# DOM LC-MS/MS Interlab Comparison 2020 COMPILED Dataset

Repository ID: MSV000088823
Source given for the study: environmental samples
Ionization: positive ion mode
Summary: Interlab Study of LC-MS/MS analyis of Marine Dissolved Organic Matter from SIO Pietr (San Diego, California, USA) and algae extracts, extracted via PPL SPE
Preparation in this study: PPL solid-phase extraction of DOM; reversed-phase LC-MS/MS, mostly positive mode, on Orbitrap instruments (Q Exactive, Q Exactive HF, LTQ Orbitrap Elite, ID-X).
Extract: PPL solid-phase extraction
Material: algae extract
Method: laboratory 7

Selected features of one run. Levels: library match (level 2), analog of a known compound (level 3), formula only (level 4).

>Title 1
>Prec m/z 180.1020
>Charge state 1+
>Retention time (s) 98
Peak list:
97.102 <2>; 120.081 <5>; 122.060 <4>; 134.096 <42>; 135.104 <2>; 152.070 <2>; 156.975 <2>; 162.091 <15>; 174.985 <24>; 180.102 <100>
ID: Ion C10H14NO2+, likely [M+H]+ of C10H13NO2; structure open.
Possible structures for C10H13NO2 [M+H]+ (probability): N-Methylphenylalanine, CNC(Cc1ccccc1)C(=O)O: 44%; other: 56%
Peak assignments: 97.102 = C7H13+ loss of C3HNO2; 120.081 = C8H10N+ loss of C2H4O2; 122.060 = C7H8NO+ loss of C3H6O; 134.096 = C9H12N+ loss of CH2O2; 152.070 = C8H10NO2+ loss of C2H4; 162.091 = C10H12NO+ loss of H2O; 180.102 = C10H14NO2+ (precursor)

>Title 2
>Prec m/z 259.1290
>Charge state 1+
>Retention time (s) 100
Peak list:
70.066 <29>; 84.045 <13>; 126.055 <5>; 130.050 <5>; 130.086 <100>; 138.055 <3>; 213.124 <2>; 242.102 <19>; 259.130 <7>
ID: Ion C11H19N2O5+, likely [M+H]+ of C11H18N2O5; structure open. Class: Carboxylic acids and derivatives.
Possible structures for C11H18N2O5 [M+H]+ (probability): COC(=O)C1CCCN1C(=O)CCC(N)C(=O)O (in silico): 14%; other: 86%
Peak assignments: 70.066 = C4H8N+; 84.045 = C4H6NO+; 126.055 = C6H8NO2+; 130.050 = C5H8NO3+; 130.086 = C6H12NO2+; 242.102 = C11H16NO5+ loss of NH3; 259.130 = C11H19N2O5+ (precursor)

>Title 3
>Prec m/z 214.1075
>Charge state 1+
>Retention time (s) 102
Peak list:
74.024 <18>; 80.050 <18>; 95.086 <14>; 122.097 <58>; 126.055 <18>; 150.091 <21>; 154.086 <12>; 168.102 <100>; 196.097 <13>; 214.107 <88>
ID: [M+H]+, C10H15NO4, C=C(C)C1CNC(C(=O)O)C1CC(=O)O, kainic acid [level 2]. Class: Carboxylic acids and derivatives.
Peak assignments: 74.024 = C2H4NO2+; 80.050 = C5H6N+; 95.086 = C7H11+; 122.097 = C8H12N+ loss of C2H4O4; 126.055 = C6H8NO2+ loss of C4H8O2; 150.091 = C9H12NO+ loss of CH2O2 + H2O; 154.086 = C8H12NO2+ loss of C2H4O2; 168.102 = C9H14NO2+ loss of CH2O2; 196.097 = C10H14NO3+ loss of H2O; 214.107 = C10H16NO4+ (precursor)

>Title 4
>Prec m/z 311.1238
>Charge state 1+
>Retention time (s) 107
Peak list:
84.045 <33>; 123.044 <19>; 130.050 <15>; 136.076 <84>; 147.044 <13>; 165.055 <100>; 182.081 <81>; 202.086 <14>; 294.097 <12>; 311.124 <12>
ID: [M+H]+ of Glutamyltyrosine (C14H18N2O6); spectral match. O=C(O)C(Cc1ccc(O)cc1)NC(=O)CCC(N)C(=O)O. Compound class: Organic acids and derivatives > Carboxylic acids and derivatives.
Peak assignments: 84.045 = C4H6NO+; 123.044 = C7H7O2+; 130.050 = C5H8NO3+; 136.076 = C8H10NO+ tyrosine immonium; 147.044 = C9H7O2+; 165.055 = C9H9O3+; 182.081 = C9H12NO3+; 202.086 = C12H12NO2+; 311.124 = C14H19N2O6+ (precursor)

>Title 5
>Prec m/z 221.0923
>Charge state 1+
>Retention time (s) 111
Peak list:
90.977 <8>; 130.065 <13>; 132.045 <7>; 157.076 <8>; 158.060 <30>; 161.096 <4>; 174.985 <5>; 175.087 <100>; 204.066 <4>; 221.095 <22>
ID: Ion C11H13N2O3+, likely [M+H]+ of C11H12N2O3; structure open.
Possible structures for C11H12N2O3 [M+H]+ (probability): Oxindolylalanine, NC(CC1C(=O)Nc2ccccc21)C(=O)O: 50%; O=C(O)C1CC2c3ccccc3NOC2N1: 4%; 2-(3-amino-2-oxo-3,4-dihydro-1H-quinolin-4-yl)acetic acid, NC1C(=O)Nc2ccccc2C1CC(=O)O: 4%; O=C(O)C1CC2(O)c3ccccc3NC2N1: 3%; other: 39%
Peak assignments: 130.065 = C9H8N+ loss of C2H5NO3; 132.045 = C8H6NO+ loss of C3H7NO2; 157.076 = C10H9N2+ loss of CH2O2 + H2O; 158.060 = C10H8NO+ loss of CH5NO2; 175.087 = C10H11N2O+ loss of CH2O2; 221.095 = C11H13N2O3+ (precursor)

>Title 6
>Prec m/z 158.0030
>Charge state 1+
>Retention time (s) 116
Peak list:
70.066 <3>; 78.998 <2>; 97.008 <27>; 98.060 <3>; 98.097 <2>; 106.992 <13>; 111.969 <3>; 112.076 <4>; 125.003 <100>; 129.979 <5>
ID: No confident match or formula.

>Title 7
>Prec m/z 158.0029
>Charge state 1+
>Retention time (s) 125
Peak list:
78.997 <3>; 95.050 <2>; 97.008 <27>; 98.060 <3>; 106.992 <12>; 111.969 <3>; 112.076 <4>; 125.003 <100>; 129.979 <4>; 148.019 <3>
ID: Not annotated.

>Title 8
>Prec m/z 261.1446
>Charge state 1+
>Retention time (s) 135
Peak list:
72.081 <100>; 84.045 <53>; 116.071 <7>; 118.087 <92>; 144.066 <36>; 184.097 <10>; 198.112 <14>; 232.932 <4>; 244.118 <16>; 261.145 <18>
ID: Ion C11H21N2O5+, likely [M+H]+ of C11H20N2O5; structure open. Class: Carboxylic acids and derivatives.
Possible structures for C11H20N2O5 [M+H]+ (probability): COC(=O)C(N)CCC(=O)NC(C(=O)O)C(C)C (in silico): 12%; other: 88%
Peak assignments: 72.081 = C4H10N+; 84.045 = C4H6NO+; 116.071 = C5H10NO2+; 118.087 = C5H12NO2+; 144.066 = C6H10NO3+; 184.097 = C9H14NO3+ loss of C2H7NO2; 198.112 = C10H16NO3+ loss of CH5NO2; 244.118 = C11H18NO5+ loss of NH3; 261.145 = C11H21N2O5+ (precursor)

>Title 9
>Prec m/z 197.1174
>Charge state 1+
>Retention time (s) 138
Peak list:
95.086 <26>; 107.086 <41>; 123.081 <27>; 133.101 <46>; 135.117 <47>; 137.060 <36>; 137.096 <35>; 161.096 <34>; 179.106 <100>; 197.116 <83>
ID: Tentative: Loliolide (C11H16O3, [M+H]+), CC1(C)CC(O)CC2(C)OC(=O)C=C12, or a close isomer. (Organoheterocyclic compounds > Benzofurans).
Peak assignments: 95.086 = C7H11+; 107.086 = C8H11+ loss of C3H6O3; 123.081 = C8H11O+ loss of C3H6O2; 133.101 = C10H13+ loss of CH2O2 + H2O; 135.117 = C10H15+ loss of CH2O3; 137.060 = C8H9O2+ loss of C3H8O; 137.096 = C9H13O+ loss of C2H4O2; 161.096 = C11H13O+ loss of 2 H2O; 179.106 = C11H15O2+ loss of H2O; 197.116 = C11H17O3+ (precursor)

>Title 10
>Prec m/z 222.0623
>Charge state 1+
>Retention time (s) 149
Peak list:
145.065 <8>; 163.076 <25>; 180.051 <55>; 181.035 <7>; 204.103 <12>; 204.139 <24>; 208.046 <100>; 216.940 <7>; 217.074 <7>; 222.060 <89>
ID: No confident match or formula.

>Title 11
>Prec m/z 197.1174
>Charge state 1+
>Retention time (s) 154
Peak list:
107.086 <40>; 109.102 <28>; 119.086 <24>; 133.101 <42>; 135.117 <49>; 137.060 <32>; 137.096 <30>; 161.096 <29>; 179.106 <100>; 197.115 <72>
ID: Formula C11H16O3, ion [M+H]+. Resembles Loliolide (CC1(C)CC(O)CC2(C)OC(=O)C=C12) but not peak for peak; possibly an isomer. Belongs to Organoheterocyclic compounds > Benzofurans.
Peak assignments: 107.086 = C8H11+ loss of C3H6O3; 109.102 = C8H13+ loss of C3H4O3; 119.086 = C9H11+ loss of C2H6O3; 133.101 = C10H13+ loss of CH2O2 + H2O; 135.117 = C10H15+ loss of CH2O3; 137.060 = C8H9O2+ loss of C3H8O; 137.096 = C9H13O+ loss of C2H4O2; 161.096 = C11H13O+ loss of 2 H2O; 179.106 = C11H15O2+ loss of H2O

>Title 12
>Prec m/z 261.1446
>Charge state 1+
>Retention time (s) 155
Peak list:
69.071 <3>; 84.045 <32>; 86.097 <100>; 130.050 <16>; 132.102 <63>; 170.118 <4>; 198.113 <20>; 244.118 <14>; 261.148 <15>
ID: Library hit: gamma-Glutamylleucine; C11H20N2O5; [M+H]+; CC(C)CC(N=C(O)CCC(N)C(=O)O)C(=O)O. A positional isomer or stereoisomer could give the same spectrum. Class: Organic acids and derivatives / Carboxylic acids and derivatives.
Peak assignments: 84.045 = C4H6NO+; 86.097 = C5H12N+; 130.050 = C5H8NO3+; 132.102 = C6H14NO2+; 170.118 = C9H16NO2+ loss of C2H5NO3; 198.113 = C10H16NO3+ loss of CH5NO2; 244.118 = C11H18NO5+ loss of NH3; 261.148 = C11H21N2O5+ (precursor)

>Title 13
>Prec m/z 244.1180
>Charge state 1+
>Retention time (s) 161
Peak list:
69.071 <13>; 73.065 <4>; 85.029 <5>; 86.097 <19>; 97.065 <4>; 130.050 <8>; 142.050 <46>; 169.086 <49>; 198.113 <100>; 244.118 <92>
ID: Composition C11H18NO5+; not identified further. Class: Carboxylic acids and derivatives.
Peak assignments: 69.071 = C5H9+; 73.065 = C4H9O+; 85.029 = C4H5O2+; 86.097 = C5H12N+; 97.065 = C6H9O+; 130.050 = C5H8NO3+; 142.050 = C6H8NO3+; 169.086 = C9H13O3+ loss of C2H5NO2; 198.113 = C10H16NO3+ loss of CH2O2; 244.118 = C11H18NO5+ (precursor)

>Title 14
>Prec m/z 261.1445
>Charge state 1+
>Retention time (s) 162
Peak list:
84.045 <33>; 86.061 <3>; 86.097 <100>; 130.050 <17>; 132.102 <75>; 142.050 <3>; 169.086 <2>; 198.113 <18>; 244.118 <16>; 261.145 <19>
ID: C11H20N2O5, seen as [M+H]+. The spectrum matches gamma-Glutamylleucine, CC(C)CC(N=C(O)CCC(N)C(=O)O)C(=O)O (MSI level 2). A positional isomer or stereoisomer could give the same spectrum. Compound class: Organic acids and derivatives > Carboxylic acids and derivatives.
Peak assignments: 84.045 = C4H6NO+; 86.061 = C4H8NO+; 86.097 = C5H12N+; 130.050 = C5H8NO3+; 132.102 = C6H14NO2+; 142.050 = C6H8NO3+; 169.086 = C9H13O3+ loss of C2H8N2O2; 198.113 = C10H16NO3+ loss of CH5NO2; 244.118 = C11H18NO5+ loss of NH3; 261.145 = C11H21N2O5+ (precursor)

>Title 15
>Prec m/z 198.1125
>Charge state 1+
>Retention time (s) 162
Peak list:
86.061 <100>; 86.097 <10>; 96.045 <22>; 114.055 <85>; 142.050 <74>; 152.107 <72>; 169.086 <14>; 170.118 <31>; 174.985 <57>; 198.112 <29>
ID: Composition C10H16NO3+; not identified further.
Peak assignments: 86.061 = C4H8NO+; 86.097 = C5H12N+; 96.045 = C5H6NO+; 114.055 = C5H8NO2+ loss of C5H8O; 142.050 = C6H8NO3+ loss of C4H8; 152.107 = C9H14NO+ loss of CH2O2; 169.086 = C9H13O3+ loss of CH3N; 170.118 = C9H16NO2+ loss of CO; 198.112 = C10H16NO3+ (precursor)

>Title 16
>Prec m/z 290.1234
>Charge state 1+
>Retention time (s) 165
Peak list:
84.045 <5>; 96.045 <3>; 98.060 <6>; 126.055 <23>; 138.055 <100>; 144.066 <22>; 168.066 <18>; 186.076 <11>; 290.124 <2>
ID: Composition C12H20NO7+; not identified further. Class: Organooxygen compounds.
Peak assignments: 84.045 = C4H6NO+; 98.060 = C5H8NO+; 126.055 = C6H8NO2+; 138.055 = C7H8NO2+; 144.066 = C6H10NO3+; 168.066 = C8H10NO3+; 186.076 = C8H12NO4+; 290.124 = C12H20NO7+ (precursor)

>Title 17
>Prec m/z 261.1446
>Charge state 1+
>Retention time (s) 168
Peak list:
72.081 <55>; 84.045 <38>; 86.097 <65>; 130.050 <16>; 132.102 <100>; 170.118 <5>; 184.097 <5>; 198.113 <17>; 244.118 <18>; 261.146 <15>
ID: C11H20N2O5, seen as [M+H]+. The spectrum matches gamma-Glutamylleucine, CC(C)CC(N=C(O)CCC(N)C(=O)O)C(=O)O (MSI level 2). A positional isomer or stereoisomer could give the same spectrum. Compound class: Organic acids and derivatives / Carboxylic acids and derivatives.
Peak assignments: 84.045 = C4H6NO+; 86.097 = C5H12N+; 130.050 = C5H8NO3+; 132.102 = C6H14NO2+; 170.118 = C9H16NO2+ loss of C2H5NO3; 198.113 = C10H16NO3+ loss of CH5NO2; 244.118 = C11H18NO5+ loss of NH3; 261.146 = C11H21N2O5+ (precursor)

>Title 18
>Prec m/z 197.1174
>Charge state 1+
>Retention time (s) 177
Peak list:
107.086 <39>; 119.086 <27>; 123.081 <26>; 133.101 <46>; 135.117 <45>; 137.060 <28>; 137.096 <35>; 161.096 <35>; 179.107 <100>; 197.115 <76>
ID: Formula C11H16O3, ion [M+H]+. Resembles Loliolide (CC1(C)CC(O)CC2(C)OC(=O)C=C12) but not peak for peak; possibly an isomer. Belongs to Organoheterocyclic compounds > Benzofurans.
Peak assignments: 107.086 = C8H11+ loss of C3H6O3; 119.086 = C9H11+ loss of C2H6O3; 123.081 = C8H11O+ loss of C3H6O2; 133.101 = C10H13+ loss of CH2O2 + H2O; 135.117 = C10H15+ loss of CH2O3; 137.060 = C8H9O2+ loss of C3H8O; 137.096 = C9H13O+ loss of C2H4O2; 161.096 = C11H13O+ loss of 2 H2O; 179.107 = C11H15O2+ loss of H2O

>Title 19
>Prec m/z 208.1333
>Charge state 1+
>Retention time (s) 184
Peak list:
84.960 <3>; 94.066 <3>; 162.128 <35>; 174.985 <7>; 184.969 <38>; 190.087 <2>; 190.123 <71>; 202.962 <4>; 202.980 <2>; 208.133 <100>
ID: Composition C12H18NO2+; not identified further.
Peak assignments: 162.128 = C11H16N+ loss of CH2O2; 190.123 = C12H16NO+ loss of H2O; 208.133 = C12H18NO2+ (precursor)

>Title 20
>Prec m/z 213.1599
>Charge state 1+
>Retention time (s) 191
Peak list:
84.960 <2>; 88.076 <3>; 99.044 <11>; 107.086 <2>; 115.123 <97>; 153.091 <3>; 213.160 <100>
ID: Composition C11H21N2O2+; not identified further.
Peak assignments: 99.044 = C5H7O2+; 115.123 = C6H15N2+ loss of C5H6O2; 213.160 = C11H21N2O2+ (precursor)

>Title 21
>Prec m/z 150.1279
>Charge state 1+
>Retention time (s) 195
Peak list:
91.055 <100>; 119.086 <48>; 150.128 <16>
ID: Composition C10H16N+; not identified further. Class: Benzene and substituted derivatives.
Peak assignments: 91.055 = C7H7+ loss of C3H9N; 119.086 = C9H11+ loss of CH5N; 150.128 = C10H16N+ (precursor)

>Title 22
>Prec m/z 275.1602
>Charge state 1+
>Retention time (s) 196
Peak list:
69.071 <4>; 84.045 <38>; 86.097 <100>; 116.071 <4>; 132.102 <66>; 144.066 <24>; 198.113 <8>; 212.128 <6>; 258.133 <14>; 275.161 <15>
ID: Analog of gamma-Glutamylleucine (CC(C)CC(N=C(O)CCC(N)C(=O)O)C(=O)O); mass difference +14.0157, +CH2. (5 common, 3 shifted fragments) Ion C12H23N2O5+, neutral C12H22N2O5. Probably one more CH2 (methylated form or homolog); the site is not known.
Peak assignments: 84.045 = C4H6NO+; 86.097 = C5H12N+; 116.071 = C5H10NO2+; 132.102 = C6H14NO2+; 144.066 = C6H10NO3+; 198.113 = C10H16NO3+ loss of C2H7NO2; 212.128 = C11H18NO3+ loss of CH5NO2; 258.133 = C12H20NO5+ loss of NH3; 275.161 = C12H23N2O5+ (precursor)

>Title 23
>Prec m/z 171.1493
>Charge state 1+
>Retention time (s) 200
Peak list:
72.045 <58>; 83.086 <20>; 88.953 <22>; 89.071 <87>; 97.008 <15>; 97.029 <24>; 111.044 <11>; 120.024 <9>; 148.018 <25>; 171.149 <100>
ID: Ion C9H19N2O+, likely [M+H]+ of C9H18N2O; structure open.
Peak assignments: 72.045 = C3H6NO+ loss of C6H13N; 83.086 = C6H11+ loss of C3H8N2O; 89.071 = C3H9N2O+ loss of C6H10; 171.149 = C9H19N2O+ (precursor)

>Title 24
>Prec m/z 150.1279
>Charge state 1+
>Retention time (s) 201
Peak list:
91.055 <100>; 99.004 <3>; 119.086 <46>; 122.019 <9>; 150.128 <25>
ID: Composition C10H16N+; not identified further. Class: Benzene and substituted derivatives.
Peak assignments: 91.055 = C7H7+ loss of C3H9N; 119.086 = C9H11+ loss of CH5N; 150.128 = C10H16N+ (precursor)

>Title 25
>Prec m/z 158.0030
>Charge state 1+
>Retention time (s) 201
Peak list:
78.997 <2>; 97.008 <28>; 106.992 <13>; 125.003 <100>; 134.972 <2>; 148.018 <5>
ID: Unassigned.

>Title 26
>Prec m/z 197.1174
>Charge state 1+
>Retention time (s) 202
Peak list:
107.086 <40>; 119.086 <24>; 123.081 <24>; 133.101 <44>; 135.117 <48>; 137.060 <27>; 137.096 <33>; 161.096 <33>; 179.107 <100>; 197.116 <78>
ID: [M+H]+ of C11H16O3. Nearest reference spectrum Loliolide, CC1(C)CC(O)CC2(C)OC(=O)C=C12; the fit is partial, so an isomer is as likely. (Organoheterocyclic compounds / Benzofurans).
Peak assignments: 107.086 = C8H11+ loss of C3H6O3; 119.086 = C9H11+ loss of C2H6O3; 123.081 = C8H11O+ loss of C3H6O2; 133.101 = C10H13+ loss of CH2O2 + H2O; 135.117 = C10H15+ loss of CH2O3; 137.060 = C8H9O2+ loss of C3H8O; 137.096 = C9H13O+ loss of C2H4O2; 161.096 = C11H13O+ loss of 2 H2O; 179.107 = C11H15O2+ loss of H2O; 197.116 = C11H17O3+ (precursor)

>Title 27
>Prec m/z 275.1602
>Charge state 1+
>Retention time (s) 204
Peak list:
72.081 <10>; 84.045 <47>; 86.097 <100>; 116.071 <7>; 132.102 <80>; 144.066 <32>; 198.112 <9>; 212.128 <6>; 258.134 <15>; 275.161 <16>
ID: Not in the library, but it fragments like gamma-Glutamylleucine (CC(C)CC(N=C(O)CCC(N)C(=O)O)C(=O)O) offset by +14.0157 = +CH2. (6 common, 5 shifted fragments) That gives C12H22N2O5 ([M+H]+). Suggests one more CH2 (methylated form or homolog).
Peak assignments: 84.045 = C4H6NO+; 86.097 = C5H12N+; 116.071 = C5H10NO2+; 132.102 = C6H14NO2+; 144.066 = C6H10NO3+; 198.112 = C10H16NO3+ loss of C2H7NO2; 212.128 = C11H18NO3+ loss of CH5NO2; 258.134 = C12H20NO5+ loss of NH3; 275.161 = C12H23N2O5+ (precursor)

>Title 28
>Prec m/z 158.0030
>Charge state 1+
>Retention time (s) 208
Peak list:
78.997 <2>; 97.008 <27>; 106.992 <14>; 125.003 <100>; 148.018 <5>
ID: Unassigned.

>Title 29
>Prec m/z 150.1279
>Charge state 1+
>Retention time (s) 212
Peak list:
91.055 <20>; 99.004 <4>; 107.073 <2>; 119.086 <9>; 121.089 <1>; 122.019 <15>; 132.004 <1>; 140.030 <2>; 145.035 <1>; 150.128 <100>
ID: Composition C10H16N+; not identified further. Class: Benzene and substituted derivatives.
Peak assignments: 91.055 = C7H7+ loss of C3H9N; 107.073 = C7H9N+•; 119.086 = C9H11+ loss of CH5N; 150.128 = C10H16N+ (precursor)

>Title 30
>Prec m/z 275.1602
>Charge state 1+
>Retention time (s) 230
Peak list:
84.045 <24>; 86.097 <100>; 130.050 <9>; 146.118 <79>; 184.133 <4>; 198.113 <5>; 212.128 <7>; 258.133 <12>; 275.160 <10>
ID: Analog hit: gamma-Glutamylleucine | CC(C)CC(N=C(O)CCC(N)C(=O)O)C(=O)O | [M+H]+ | delta +14.0157 | +CH2. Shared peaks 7, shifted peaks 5. So [M+H]+ of C12H22N2O5. Reads as one more CH2 (methylated form or homolog).
Peak assignments: 84.045 = C4H6NO+; 86.097 = C5H12N+; 130.050 = C5H8NO3+; 146.118 = C7H16NO2+; 184.133 = C10H18NO2+ loss of C2H5NO3; 198.113 = C10H16NO3+ loss of C2H7NO2; 212.128 = C11H18NO3+ loss of CH5NO2; 258.133 = C12H20NO5+ loss of NH3; 275.160 = C12H23N2O5+ (precursor)
